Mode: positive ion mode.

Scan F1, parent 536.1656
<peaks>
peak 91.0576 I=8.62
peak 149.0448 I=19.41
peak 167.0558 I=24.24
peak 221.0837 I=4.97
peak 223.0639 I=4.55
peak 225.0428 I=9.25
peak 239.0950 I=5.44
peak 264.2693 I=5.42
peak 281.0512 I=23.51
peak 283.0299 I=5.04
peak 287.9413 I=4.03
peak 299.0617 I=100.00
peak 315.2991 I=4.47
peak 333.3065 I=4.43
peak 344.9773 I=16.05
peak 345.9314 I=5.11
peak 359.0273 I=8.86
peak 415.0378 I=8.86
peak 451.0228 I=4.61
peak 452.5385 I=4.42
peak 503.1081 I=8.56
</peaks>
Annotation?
No annotation. RT = 719 s

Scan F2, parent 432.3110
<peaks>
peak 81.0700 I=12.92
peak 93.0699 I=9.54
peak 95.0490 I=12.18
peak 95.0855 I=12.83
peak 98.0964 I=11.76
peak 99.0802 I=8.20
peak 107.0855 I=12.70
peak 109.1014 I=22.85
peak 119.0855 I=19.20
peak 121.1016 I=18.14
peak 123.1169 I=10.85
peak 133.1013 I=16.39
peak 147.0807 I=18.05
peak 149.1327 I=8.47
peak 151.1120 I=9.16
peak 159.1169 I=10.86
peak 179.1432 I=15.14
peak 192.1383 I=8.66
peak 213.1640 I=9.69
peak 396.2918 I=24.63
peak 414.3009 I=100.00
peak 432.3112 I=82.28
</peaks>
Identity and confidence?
Ion formula C26H42NO4+; adduct and structure open. RT = 665 s

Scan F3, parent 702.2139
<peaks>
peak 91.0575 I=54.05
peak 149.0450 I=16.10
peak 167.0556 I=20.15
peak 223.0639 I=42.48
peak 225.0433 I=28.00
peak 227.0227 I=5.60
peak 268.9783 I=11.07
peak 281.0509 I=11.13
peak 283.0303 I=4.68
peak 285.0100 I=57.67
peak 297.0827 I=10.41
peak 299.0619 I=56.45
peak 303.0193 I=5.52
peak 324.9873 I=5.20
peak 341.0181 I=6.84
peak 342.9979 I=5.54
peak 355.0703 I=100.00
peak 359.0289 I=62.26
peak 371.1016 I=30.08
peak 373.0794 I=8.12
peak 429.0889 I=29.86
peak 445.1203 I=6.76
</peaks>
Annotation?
Not annotated. RT = 714 s

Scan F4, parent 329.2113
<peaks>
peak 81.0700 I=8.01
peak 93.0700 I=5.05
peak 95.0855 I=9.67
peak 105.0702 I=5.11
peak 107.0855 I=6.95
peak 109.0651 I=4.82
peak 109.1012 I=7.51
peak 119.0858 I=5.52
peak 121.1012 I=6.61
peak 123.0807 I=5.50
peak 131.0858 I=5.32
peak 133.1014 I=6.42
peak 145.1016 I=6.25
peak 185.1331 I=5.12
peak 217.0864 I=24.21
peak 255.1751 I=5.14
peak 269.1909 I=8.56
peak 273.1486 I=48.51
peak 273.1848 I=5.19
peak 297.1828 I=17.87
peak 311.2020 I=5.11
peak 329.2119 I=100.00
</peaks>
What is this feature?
Ion formula C21H29O3+; adduct and structure open. RT = 640 s

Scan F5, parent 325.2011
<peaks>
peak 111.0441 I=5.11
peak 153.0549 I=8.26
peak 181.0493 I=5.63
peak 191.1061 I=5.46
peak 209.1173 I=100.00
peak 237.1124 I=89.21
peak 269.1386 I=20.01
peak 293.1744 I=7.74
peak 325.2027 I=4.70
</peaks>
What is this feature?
Fragments: 293.1744 C17H25O4+, 269.1386 C14H21O5+, 237.1124 C13H17O4+, 209.1173 C12H17O3+, 181.0493 C9H9O4+, 153.0549 C8H9O3+. Best ion formula, uncertain: C18H29O5+. RT = 713 s

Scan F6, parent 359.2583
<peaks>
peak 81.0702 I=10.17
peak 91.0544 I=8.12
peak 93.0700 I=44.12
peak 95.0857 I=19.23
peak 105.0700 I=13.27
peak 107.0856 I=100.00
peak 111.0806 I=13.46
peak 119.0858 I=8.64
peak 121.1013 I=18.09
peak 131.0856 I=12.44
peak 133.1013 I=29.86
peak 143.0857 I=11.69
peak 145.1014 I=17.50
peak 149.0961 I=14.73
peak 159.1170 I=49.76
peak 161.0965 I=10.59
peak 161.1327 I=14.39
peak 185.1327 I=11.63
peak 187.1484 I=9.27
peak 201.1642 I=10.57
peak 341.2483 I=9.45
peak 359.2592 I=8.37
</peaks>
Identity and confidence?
Fragment formulas: 159.1170 C12H15+, 133.1013 C10H13+, 107.0856 C8H11+, 93.0700 C7H9+. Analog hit: Bufalin | CC12CCC(O)CC1CCC1C2CCC2(C)C(c3ccc(=O)oc3)CCC12O | [M+H]+ | delta -27.9949 | -CO. 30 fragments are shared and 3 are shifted. So [M+H]+ of C23H34O3. The scaffold is a hypothesis. RT = 643 s

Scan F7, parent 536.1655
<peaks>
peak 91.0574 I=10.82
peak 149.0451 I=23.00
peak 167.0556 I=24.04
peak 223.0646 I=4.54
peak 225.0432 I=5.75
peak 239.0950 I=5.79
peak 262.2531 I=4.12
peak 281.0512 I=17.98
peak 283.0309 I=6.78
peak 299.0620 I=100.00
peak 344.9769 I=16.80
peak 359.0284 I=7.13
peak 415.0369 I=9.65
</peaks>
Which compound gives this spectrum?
Unassigned. RT = 714 s

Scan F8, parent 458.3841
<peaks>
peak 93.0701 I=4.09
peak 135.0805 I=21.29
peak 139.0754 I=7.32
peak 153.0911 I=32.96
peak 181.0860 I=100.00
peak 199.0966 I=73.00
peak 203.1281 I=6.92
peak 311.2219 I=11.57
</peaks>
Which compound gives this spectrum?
Assigned ions: 203.1281 C10H19O4+, 199.0966 C10H15O4+, 181.0860 C10H13O3+, 153.0911 C9H13O2+, 139.0754 C8H11O2+, 135.0805 C9H11O+. Ion formula C26H52NO5+; adduct and structure open. Likely class: Fatty Acyls. RT = 694 s

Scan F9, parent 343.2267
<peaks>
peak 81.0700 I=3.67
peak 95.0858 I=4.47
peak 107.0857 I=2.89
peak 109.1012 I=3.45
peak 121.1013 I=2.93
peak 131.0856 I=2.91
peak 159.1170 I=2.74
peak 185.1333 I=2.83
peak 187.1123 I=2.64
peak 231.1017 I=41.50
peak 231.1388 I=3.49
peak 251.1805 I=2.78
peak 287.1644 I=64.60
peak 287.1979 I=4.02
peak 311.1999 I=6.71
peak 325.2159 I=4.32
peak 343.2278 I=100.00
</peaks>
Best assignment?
Main product ions: 287.1644 C18H23O3+, 231.1017 C14H15O3+. Ion formula C22H31O3+; adduct and structure open. RT = 649 s

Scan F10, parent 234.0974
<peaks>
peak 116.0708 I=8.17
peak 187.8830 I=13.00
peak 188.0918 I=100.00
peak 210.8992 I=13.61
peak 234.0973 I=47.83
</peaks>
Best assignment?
C9H16NO6+; most likely C9H15NO6 as [M+H]+. No structure assigned. Likely class: Carboxylic acids and derivatives. RT = 717 s.
Ranked candidates for C9H15NO6 [M+H]+: 2-[bis(1-carboxyethyl)amino]propanoic acid, CC(C(=O)O)N(C(C)C(=O)O)C(C)C(=O)O 21%; 2-[[(1S)-1-carboxyethyl]amino]hexanedioic acid, CC(NC(CCCC(=O)O)C(=O)O)C(=O)O 8%; not listed 71%

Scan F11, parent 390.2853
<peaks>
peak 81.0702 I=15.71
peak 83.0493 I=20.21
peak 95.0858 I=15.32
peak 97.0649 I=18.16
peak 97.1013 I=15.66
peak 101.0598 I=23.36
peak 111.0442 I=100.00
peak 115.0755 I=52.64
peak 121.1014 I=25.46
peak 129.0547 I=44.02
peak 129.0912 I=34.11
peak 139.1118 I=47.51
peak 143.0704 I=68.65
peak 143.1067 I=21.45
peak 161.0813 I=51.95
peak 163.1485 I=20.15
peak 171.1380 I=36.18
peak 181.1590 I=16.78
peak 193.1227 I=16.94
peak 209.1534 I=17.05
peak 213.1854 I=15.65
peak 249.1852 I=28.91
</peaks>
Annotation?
C20H40NO6+; most likely C20H36O6 as [M+NH4]+. No structure assigned. Likely class: Fatty Acyls. RT = 642 s

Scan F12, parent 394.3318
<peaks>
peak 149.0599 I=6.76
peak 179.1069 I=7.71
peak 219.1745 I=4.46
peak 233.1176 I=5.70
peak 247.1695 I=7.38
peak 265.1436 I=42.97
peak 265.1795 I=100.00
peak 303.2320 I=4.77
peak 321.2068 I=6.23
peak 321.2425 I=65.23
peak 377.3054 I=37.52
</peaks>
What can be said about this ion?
C24H44NO3+; most likely C24H40O3 as [M+NH4]+. No structure assigned. RT = 663 s

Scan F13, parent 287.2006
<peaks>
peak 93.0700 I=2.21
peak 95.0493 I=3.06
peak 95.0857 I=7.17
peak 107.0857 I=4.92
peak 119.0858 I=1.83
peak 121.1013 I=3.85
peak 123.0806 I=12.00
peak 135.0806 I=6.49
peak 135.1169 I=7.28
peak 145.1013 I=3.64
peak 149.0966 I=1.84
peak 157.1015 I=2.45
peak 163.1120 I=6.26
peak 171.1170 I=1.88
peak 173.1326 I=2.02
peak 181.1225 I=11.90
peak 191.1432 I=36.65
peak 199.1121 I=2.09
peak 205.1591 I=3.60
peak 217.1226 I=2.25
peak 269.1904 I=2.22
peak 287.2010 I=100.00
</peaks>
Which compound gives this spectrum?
Ion formula C19H27O2+; adduct and structure open. RT = 648 s

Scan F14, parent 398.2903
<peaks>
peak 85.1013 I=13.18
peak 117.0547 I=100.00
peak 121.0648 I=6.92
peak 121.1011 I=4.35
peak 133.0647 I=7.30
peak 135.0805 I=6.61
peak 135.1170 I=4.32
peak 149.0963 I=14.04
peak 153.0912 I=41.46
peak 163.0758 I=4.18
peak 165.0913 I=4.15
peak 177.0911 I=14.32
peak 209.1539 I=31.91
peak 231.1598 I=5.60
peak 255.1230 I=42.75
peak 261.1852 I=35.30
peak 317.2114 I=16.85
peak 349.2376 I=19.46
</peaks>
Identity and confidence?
Fragments: 255.1230 C13H19O5+, 209.1539 C13H21O2+, 153.0912 C9H13O2+, 117.0547 C5H9O3+. C22H40NO5+; most likely C22H36O5 as [M+NH4]+. No structure assigned. RT = 654 s

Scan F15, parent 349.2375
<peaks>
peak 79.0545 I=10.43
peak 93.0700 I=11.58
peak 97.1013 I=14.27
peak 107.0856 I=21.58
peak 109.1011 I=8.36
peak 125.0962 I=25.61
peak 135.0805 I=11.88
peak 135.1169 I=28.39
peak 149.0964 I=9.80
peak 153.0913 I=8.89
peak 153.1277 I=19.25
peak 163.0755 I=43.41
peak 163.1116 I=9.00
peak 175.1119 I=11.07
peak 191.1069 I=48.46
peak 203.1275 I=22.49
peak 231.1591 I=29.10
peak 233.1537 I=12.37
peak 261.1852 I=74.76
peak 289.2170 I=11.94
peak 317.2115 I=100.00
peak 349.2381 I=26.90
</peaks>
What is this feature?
Assigned ions: 317.2115 C20H29O3+, 261.1852 C17H25O2+, 231.1591 C12H23O4+, 191.1069 C12H15O2+, 163.0755 C10H11O2+, 135.1169 C10H15+. C21H33O4+; most likely C21H32O4 as [M+H]+. No structure assigned. RT = 663 s

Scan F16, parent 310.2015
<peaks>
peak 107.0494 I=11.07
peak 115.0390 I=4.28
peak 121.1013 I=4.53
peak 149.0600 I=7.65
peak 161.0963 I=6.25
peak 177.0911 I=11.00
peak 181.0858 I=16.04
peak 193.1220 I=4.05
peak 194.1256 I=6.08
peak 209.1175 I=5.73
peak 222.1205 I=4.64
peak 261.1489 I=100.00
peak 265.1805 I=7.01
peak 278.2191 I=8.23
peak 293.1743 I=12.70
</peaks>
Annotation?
Ion formula C17H28NO4+; adduct and structure open. RT = 642 s

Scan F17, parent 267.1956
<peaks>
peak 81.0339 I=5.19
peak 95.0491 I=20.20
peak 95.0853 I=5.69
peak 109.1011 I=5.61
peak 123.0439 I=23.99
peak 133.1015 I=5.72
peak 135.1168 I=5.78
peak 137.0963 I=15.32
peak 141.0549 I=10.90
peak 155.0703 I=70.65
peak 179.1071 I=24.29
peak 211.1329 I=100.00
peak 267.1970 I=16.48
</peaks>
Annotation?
Ion formula C16H27O3+; adduct and structure open. RT = 651 s

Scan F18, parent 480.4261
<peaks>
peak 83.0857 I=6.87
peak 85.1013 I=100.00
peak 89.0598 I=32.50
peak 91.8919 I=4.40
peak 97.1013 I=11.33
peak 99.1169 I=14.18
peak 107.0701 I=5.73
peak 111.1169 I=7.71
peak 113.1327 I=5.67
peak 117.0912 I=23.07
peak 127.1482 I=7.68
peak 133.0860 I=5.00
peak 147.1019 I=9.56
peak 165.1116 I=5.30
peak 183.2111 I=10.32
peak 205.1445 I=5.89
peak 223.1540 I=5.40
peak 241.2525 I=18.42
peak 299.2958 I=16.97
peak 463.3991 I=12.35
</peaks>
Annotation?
C26H58NO6+; most likely C26H54O6 as [M+NH4]+. No structure assigned. Likely class: Organooxygen compounds. RT = 701 s.
Ranked candidates for C26H54O6 [M+NH4]+: CCCCCCCCCCCCCOCC(C)OCC(C)OCC(C)OCCOCCO 47%; not listed 53%

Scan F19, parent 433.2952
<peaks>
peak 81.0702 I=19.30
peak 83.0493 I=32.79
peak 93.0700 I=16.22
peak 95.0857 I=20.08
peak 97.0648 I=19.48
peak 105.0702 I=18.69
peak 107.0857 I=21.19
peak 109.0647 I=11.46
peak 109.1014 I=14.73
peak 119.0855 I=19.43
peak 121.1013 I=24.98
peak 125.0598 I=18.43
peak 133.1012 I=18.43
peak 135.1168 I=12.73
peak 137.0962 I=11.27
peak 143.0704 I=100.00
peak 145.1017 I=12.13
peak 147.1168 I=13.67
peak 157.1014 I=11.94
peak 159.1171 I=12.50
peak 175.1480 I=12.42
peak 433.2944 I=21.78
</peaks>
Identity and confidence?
Assigned ions: 143.0704 C7H11O3+, 121.1013 C9H13+, 83.0493 C5H7O+. Ion formula C26H41O5+; adduct and structure open. RT = 643 s

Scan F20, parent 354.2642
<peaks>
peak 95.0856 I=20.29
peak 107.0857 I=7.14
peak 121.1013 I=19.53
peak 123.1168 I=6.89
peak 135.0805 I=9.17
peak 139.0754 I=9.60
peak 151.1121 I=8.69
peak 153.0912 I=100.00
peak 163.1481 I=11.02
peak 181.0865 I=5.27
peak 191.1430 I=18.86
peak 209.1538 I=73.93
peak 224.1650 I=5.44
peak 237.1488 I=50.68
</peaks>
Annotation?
Main product ions: 237.1488 C14H21O3+, 209.1538 C13H21O2+, 191.1430 C13H19O+, 153.0912 C9H13O2+, 121.1013 C9H13+, 95.0856 C7H11+. C20H36NO4+; most likely C20H32O4 as [M+NH4]+. No structure assigned. RT = 641 s

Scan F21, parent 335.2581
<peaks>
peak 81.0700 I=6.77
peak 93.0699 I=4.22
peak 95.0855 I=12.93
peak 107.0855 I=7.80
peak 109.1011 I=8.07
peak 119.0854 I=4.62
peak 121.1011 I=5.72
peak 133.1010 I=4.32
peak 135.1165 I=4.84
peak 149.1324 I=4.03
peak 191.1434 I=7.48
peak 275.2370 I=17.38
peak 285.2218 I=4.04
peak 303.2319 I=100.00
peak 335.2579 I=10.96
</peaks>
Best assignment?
C21H35O3+; most likely C21H34O3 as [M+H]+. No structure assigned. RT = 656 s

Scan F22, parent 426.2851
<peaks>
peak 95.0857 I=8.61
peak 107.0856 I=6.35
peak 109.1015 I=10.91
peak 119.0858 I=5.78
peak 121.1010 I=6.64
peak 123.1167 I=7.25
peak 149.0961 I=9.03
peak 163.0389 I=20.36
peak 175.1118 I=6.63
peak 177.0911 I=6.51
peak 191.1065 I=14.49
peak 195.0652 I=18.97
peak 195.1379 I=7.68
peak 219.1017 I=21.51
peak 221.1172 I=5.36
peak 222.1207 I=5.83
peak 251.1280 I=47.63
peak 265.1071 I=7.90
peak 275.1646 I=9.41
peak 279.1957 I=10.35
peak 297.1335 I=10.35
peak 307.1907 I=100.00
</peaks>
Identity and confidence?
Main product ions: 307.1907 C18H27O4+, 251.1280 C14H19O4+, 219.1017 C13H15O3+, 195.0652 C10H11O4+, 191.1065 C12H15O2+, 163.0389 C9H7O3+. C23H40NO6+; most likely C23H36O6 as [M+NH4]+. No structure assigned. RT = 649 s

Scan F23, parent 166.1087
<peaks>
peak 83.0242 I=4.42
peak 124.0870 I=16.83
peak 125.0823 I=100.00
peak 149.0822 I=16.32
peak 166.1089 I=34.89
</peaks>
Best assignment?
Fragment formulas: 149.0822 C7H9N4+, 125.0823 C5H9N4+, 124.0870 C6H10N3+. Ion formula C7H12N5+; adduct and structure open. RT = 689 s

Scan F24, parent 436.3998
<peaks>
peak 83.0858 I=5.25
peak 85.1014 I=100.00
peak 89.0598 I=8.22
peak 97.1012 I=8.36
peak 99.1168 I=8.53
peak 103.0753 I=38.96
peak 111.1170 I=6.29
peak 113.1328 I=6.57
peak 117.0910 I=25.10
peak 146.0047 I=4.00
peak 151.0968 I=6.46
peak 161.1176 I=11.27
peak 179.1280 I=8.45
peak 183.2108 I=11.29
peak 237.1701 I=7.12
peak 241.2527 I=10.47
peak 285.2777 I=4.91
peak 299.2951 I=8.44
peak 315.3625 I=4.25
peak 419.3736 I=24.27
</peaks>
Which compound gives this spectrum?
C24H54NO5+; most likely C24H50O5 as [M+NH4]+. No structure assigned. RT = 701 s.
Ranked candidates for C24H50O5 [M+NH4]+: CCCCCCCCCCCCCOCC(C)OCC(C)OCC(C)OCCO (in silico) 7%; CCCCCCCCCCCCCOCC(C)OCC(C)OCCOCCOC (in silico) 6%; not listed 87%

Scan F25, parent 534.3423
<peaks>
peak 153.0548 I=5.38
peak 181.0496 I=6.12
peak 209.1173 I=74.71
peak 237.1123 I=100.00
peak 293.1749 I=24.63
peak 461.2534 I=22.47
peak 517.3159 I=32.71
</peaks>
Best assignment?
C30H48NO7+; most likely C30H44O7 as [M+NH4]+. No structure assigned. RT = 659 s

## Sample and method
Source given for the study: Ocean Environmental Samples
Mass spectrometer: Q Exactive
This injection: method: Q Exactive LC-MS
Title: 220420 PlumesBlooms EnvMetabOrbi
Accession: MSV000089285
